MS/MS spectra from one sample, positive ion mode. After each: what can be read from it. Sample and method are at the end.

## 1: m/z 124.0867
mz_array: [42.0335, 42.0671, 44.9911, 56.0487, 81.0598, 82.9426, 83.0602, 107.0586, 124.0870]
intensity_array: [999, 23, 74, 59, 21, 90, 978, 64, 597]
ion: ["C2H4N+ loss of C4H6N2", null, null, "C3H6N+ loss of C3H4N2", null, null, "C4H7N2+ loss of C2H3N", null, "C6H10N3+ (precursor)"]
-> Ion formula C6H10N3+; adduct and structure open. Estimated probability 1.00. Eluted at 7.9 min.

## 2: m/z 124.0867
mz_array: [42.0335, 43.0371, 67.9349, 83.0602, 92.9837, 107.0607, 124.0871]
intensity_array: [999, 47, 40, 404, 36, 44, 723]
ion: ["C2H4N+ loss of C4H6N2", null, null, "C4H7N2+ loss of C2H3N", null, "C6H7N2+ loss of NH3", "C6H10N3+ (precursor)"]
-> Ion formula C6H10N3+; adduct and structure open. Estimated probability 1.00. Eluted at 7.9 min.

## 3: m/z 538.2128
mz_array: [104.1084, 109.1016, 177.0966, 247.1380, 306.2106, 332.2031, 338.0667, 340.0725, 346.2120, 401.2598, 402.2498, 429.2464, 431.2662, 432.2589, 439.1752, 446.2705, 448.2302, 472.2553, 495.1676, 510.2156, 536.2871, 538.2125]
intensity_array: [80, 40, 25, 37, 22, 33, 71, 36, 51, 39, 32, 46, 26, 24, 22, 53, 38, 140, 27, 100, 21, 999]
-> No annotation. Eluted at 7.9 min.

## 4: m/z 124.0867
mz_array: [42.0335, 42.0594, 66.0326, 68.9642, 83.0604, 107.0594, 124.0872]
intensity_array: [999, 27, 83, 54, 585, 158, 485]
ion: ["C2H4N+ loss of C4H6N2", null, null, null, "C4H7N2+ loss of C2H3N", "C6H7N2+ loss of NH3", "C6H10N3+ (precursor)"]
-> Ion formula C6H10N3+; adduct and structure open. Estimated probability 1.00. Eluted at 7.9 min.

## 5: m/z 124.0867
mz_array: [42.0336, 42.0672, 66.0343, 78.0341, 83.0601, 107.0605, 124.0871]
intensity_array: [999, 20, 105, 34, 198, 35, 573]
ion: ["C2H4N+ loss of C4H6N2", null, "C4H4N+ loss of C2H6N2", null, "C4H7N2+ loss of C2H3N", null, "C6H10N3+ (precursor)"]
-> Ion formula C6H10N3+; adduct and structure open. Estimated probability 1.00. Eluted at 8.0 min.

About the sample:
Source: Aspergillus section Flavi
Acquired on: Agilent Quadrupole Time-of-Flight LC/MS
Preparation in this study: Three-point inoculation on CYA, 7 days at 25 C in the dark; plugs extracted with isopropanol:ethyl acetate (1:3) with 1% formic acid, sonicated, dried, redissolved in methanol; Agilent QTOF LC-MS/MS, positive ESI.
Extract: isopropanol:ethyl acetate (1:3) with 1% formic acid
Time: 7 days
Medium: Czapek yeast agar (CYA)
Material: agar culture plugs
Project: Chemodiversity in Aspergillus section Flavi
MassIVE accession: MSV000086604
